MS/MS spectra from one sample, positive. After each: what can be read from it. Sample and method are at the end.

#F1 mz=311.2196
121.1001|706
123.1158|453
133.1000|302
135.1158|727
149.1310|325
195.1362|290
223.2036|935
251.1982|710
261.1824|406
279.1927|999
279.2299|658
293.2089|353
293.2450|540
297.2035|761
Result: Ion formula C18H31O4+; adduct and structure open. Retention 603 s.

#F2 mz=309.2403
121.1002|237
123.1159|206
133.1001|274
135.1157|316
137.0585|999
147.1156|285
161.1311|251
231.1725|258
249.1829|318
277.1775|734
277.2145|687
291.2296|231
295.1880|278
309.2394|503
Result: Ion formula C19H33O3+; adduct and structure open. Retention 596 s.

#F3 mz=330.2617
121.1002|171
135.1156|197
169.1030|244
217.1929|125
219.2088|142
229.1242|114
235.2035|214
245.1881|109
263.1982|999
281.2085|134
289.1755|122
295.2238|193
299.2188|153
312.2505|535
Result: Ion formula C18H36NO4+; adduct and structure open. Retention 592 s.

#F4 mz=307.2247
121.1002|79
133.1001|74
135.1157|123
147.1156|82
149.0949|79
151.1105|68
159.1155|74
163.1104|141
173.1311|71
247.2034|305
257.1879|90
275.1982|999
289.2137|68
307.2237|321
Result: Peaks explained: 275.1982 C18H27O2+, 247.2034 C17H27O+, 163.1104 C11H15O+. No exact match. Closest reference: 8-[3-oxo-2-[(E)-pent-2-enyl]cyclopenten-1-yl]octanoic acid, CCC=CCC1=C(CCCCCCCC(=O)O)CCC1=O ([M+H]+ 293.2111), shifted by +14.0157 (+CH2). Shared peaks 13, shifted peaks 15. Likely C19H30O3, observed as [M+H]+. The formula is firmer than the structure. Retention 597 s.

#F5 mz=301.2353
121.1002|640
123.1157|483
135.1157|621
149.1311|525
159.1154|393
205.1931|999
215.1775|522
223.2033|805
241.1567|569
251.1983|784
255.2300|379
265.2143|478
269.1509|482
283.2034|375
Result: C17H33O4+; most likely C17H32O4 as [M+H]+. No structure assigned. Retention 594 s.

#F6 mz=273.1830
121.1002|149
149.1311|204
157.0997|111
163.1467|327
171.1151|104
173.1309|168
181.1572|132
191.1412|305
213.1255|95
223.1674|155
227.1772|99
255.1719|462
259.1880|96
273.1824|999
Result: Ion formula C18H25O2+; adduct and structure open. Retention 592 s.

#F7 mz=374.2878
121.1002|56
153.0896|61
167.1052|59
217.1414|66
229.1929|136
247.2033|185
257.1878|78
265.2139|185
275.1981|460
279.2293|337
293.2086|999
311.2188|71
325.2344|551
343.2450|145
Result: Ion formula C20H40NO5+; adduct and structure open. Retention 595 s.

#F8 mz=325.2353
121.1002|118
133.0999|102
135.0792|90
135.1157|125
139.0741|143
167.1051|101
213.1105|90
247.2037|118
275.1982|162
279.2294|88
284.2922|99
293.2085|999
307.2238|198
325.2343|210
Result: Main product ions: 307.2238 C19H31O3+, 293.2085 C18H29O3+, 275.1982 C18H27O2+, 139.0741 C8H11O2+. Ion formula C19H33O4+; adduct and structure open. Retention 599 s.

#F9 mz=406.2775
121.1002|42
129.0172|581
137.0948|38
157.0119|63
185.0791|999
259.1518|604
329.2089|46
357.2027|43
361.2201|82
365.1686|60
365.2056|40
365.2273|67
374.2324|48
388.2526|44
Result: Fragment formulas: 259.1518 C13H23O5+, 185.0791 C9H13O4+. C20H40NO7+; most likely C20H36O7 as [M+NH4]+. No structure assigned. Class: Carboxylic acids and derivatives. Retention 590 s.
Structure candidates for C20H36O7 [M+NH4]+, most likely first: 0.28 CCCCCCOC(=O)C(O)(CC(=O)OCCCC)CC(=O)OCCCC; 0.15 CCCCCCOC(=O)CC(O)(CC(=O)OCCCC)C(=O)OCCCC (in silico); 0.04 tributyl 2-ethoxypropane-1,2,3-tricarboxylate, CCCCOC(=O)CC(CC(=O)OCCCC)(OCC)C(=O)OCCCC; 0.53 something else

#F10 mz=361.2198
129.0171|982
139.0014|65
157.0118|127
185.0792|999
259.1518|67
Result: Level 2: Tributyl citrate | C18H32O7 | [M+H]+ | CCCCOC(=O)CC(O)(CC(=O)OCCCC)C(=O)OCCCC. Belongs to Organic acids and derivatives > Carboxylic acids and derivatives. Retention 590 s.

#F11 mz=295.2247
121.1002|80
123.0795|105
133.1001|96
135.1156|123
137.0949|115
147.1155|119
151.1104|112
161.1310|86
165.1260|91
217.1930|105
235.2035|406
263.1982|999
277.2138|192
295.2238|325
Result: Ion formula C18H31O3+; adduct and structure open. Retention 595 s.

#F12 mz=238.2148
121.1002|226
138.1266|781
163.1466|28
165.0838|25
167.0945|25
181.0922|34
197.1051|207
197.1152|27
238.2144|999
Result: Ion formula C15H28NO+; adduct and structure open. Retention 597 s.

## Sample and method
Listed for the study as a whole: Synechococcus, environmental samples
Acquired on: Orbitrap Fusion
Study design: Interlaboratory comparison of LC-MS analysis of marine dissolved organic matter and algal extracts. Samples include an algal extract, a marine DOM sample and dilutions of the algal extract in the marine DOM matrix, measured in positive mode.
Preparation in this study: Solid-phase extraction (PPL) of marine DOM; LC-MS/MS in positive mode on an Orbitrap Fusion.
Sample: material: algal extract diluted in marine DOM; method: positive mode MS2, Orbitrap Fusion
Project: DOM Interlab-LCMS 2021 - lab20
Tags: DOM, Inter-Lab study
